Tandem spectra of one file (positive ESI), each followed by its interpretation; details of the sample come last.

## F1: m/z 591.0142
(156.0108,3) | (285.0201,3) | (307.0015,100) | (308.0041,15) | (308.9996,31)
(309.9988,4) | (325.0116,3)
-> Composition C20H18Cl2N8NaO4S2+; not identified further. Class: Benzene and substituted derivatives. Confidence 0.97. Retention 194 s.

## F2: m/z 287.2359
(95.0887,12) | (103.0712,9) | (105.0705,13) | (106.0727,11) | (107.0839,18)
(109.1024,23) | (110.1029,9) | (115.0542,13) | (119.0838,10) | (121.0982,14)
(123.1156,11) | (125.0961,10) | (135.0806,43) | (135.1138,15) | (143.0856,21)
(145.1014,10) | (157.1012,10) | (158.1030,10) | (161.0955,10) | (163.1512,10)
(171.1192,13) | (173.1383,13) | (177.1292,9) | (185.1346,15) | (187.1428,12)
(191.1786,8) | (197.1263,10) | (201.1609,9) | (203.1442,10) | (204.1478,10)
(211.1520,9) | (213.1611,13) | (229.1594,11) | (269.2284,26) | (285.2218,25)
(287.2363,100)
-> Composition C20H31O+; not identified further. Confidence 0.99. Retention 495 s.
Peak formulas, by exact mass: m/z 287.2363 C20H31O+ precursor; m/z 269.2284 C20H29+ (loss of H2O); m/z 229.1594 C16H21O+ (loss of C4H10); m/z 203.1442 C14H19O+ (loss of C6H12); m/z 191.1786 C14H23+ (loss of C6H8O); m/z 185.1346 C14H17+; m/z 177.1292 C12H17O+; m/z 161.0955 C11H13O+; m/z 157.1012 C12H13+; m/z 145.1014 C11H13+; m/z 143.0856 C11H11+; m/z 135.0806 C9H11O+; m/z 125.0961 C8H13O+; m/z 123.1156 C9H15+; m/z 119.0838 C9H11+; m/z 115.0542 C9H7+; m/z 109.1024 C8H13+; m/z 107.0839 C8H11+; m/z 105.0705 C8H9+

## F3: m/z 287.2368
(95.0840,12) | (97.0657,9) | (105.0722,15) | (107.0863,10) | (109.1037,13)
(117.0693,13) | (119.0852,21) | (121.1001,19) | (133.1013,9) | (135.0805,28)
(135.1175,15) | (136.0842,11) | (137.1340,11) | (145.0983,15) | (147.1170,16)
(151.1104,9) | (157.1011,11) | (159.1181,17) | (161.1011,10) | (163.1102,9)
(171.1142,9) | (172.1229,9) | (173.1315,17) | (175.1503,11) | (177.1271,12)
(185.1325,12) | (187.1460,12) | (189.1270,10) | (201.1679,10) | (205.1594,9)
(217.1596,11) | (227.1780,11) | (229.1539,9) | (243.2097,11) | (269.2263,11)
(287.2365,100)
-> Composition C20H31O+; not identified further. Confidence 0.99. Retention 512 s.
Peak formulas, by exact mass: m/z 287.2365 C20H31O+ precursor; m/z 269.2263 C20H29+ (loss of H2O); m/z 243.2097 C18H27+ (loss of C2H4O); m/z 227.1780 C17H23+ (loss of C3H8O); m/z 217.1596 C15H21O+ (loss of C5H10); m/z 205.1594 C14H21O+ (loss of C6H10); m/z 189.1270 C13H17O+ (loss of C7H14); m/z 187.1460 C14H19+; m/z 185.1325 C14H17+; m/z 177.1271 C12H17O+; m/z 175.1503 C13H19+; m/z 173.1315 C13H17+; m/z 163.1102 C11H15O+; m/z 159.1181 C12H15+; m/z 157.1011 C12H13+; m/z 151.1104 C10H15O+; m/z 147.1170 C11H15+; m/z 137.1340 C10H17+; m/z 135.1175 C10H15+; m/z 135.0805 C9H11O+; m/z 133.1013 C10H13+; m/z 121.1001 C9H13+; m/z 119.0852 C9H11+; m/z 117.0693 C9H9+; m/z 107.0863 C8H11+; m/z 97.0657 C6H9O+; m/z 95.0840 C7H11+

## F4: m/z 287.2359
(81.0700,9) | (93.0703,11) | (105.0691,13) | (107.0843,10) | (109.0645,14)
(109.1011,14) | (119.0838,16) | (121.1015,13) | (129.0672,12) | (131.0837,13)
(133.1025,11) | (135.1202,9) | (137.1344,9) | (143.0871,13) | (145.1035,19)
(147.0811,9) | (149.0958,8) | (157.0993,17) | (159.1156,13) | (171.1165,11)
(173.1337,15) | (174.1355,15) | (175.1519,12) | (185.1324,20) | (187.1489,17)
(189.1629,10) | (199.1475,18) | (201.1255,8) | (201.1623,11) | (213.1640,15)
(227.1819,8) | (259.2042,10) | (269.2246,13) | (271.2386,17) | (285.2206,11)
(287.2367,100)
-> Composition C20H31O+; not identified further. Confidence 0.99. Retention 518 s.
Peak formulas, by exact mass: m/z 287.2367 C20H31O+ precursor; m/z 269.2246 C20H29+ (loss of H2O); m/z 259.2042 C18H27O+ (loss of C2H4); m/z 227.1819 C17H23+ (loss of C3H8O); m/z 213.1640 C16H21+ (loss of C4H10O); m/z 201.1623 C15H21+ (loss of C5H10O); m/z 201.1255 C14H17O+ (loss of C6H14); m/z 199.1475 C15H19+ (loss of C5H12O); m/z 189.1629 C14H21+ (loss of C6H10O); m/z 187.1489 C14H19+; m/z 185.1324 C14H17+; m/z 173.1337 C13H17+; m/z 171.1165 C13H15+; m/z 159.1156 C12H15+; m/z 149.0958 C10H13O+; m/z 147.0811 C10H11O+; m/z 143.0871 C11H11+; m/z 137.1344 C10H17+; m/z 133.1025 C10H13+; m/z 121.1015 C9H13+; m/z 119.0838 C9H11+; m/z 109.1011 C8H13+; m/z 109.0645 C7H9O+; m/z 107.0843 C8H11+; m/z 105.0691 C8H9+; m/z 93.0703 C7H9+; m/z 81.0700 C6H9+

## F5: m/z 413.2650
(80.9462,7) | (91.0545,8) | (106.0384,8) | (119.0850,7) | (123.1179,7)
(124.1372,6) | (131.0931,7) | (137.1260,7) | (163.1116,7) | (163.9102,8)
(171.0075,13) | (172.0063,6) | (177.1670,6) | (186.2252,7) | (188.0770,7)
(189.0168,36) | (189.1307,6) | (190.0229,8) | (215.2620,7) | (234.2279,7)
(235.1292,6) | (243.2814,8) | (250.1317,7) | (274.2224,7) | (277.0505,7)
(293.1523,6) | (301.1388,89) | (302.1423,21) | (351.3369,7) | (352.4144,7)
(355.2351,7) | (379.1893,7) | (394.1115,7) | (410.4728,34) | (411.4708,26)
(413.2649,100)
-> C24H38NaO4+; most likely C24H38O4 as [M+Na]+. No structure assigned. Class: Benzene and substituted derivatives. Confidence 0.90. Retention 567 s.
Peak formulas, by exact mass: m/z 413.2649 C24H38NaO4+ precursor; m/z 301.1388 C16H22NaO4+; m/z 235.1292 C12H20NaO3+; m/z 163.1116 C11H15O+; m/z 123.1179 C9H15+; m/z 91.0545 C7H7+
Structure candidates for C24H38O4 [M+Na]+, most likely first: Dioctyl Phthalate, CCCCCCCCOC(=O)c1ccccc1C(=O)OCCCCCCCC (0.30); Diisooctyl phthalate, CC(C)CCCCCOC(=O)c1ccccc1C(=O)OCCCCCC(C)C (0.12); CCCCCCC(C)OC(=O)c1ccccc1C(=O)OC(C)CCCCCC (0.06); 2-O-(2-ethylhexyl) 1-O-octyl benzene-1,2-dicarboxylate, CCCCCCCCOC(=O)c1ccccc1C(=O)OCC(CC)CCCC (0.04); something else (0.48)

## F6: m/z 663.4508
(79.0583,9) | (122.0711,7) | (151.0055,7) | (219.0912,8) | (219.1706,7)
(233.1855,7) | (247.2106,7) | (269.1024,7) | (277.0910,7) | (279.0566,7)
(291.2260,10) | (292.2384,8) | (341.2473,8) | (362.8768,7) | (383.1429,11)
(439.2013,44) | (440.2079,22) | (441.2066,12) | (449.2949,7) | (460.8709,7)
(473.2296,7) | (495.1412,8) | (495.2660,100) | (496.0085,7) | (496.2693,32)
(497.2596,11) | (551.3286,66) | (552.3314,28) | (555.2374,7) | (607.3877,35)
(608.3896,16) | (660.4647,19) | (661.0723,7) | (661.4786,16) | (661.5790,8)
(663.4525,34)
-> C42H63O4P, [M+H]+: Tris(2,4-di-tert-butylphenyl)phosphate or an isomer (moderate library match). CC(C)(C)c1ccc(OP(=O)(Oc2ccc(C(C)(C)C)cc2C(C)(C)C)Oc2ccc(C(C)(C)C)cc2C(C)(C)C)c(C(C)(C)C)c1. Compound class: Organic phosphoric acids and derivatives. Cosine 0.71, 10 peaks. Retention 647 s.
Peak formulas, by exact mass: m/z 663.4525 C42H64O4P+ precursor; m/z 607.3877 C38H56O4P+ (loss of C4H8); m/z 551.3286 C34H48O4P+; m/z 495.2660 C30H40O4P+; m/z 439.2013 C26H32O4P+; m/z 383.1429 C22H24O4P+

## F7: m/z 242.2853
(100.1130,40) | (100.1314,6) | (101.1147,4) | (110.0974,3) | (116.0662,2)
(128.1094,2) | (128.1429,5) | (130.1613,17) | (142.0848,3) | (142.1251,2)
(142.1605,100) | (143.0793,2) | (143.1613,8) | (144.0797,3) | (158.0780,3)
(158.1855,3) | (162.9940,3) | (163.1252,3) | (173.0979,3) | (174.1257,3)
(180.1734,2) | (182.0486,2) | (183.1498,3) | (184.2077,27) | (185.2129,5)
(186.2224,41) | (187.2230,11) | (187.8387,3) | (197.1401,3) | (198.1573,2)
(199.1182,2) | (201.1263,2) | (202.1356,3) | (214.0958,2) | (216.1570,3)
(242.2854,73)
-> [M]+ of C16H36N: Tetrabutylammonium, CCCC[N+](CCCC)(CCCC)CCCC. Class: Organonitrogen compounds. Confidence 0.94. Retention 841 s.
Peak formulas, by exact mass: m/z 242.2854 C16H36N+ precursor; m/z 186.2224 C12H28N+ (loss of C4H8); m/z 184.2077 C12H26N+ (loss of C4H10); m/z 142.1605 C9H20N+; m/z 128.1429 C8H18N+; m/z 100.1130 C6H14N+
Structure candidates for C16H36N [M]+, most likely first: Tetrabutylammonium, CCCC[N+](CCCC)(CCCC)CCCC (0.94); something else (0.06)

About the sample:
Acquired on: maXis
Study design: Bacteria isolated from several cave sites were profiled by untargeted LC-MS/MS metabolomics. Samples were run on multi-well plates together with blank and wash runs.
Run type: blank
Title: Cave Bacteria Metabolic Profiling
Accession: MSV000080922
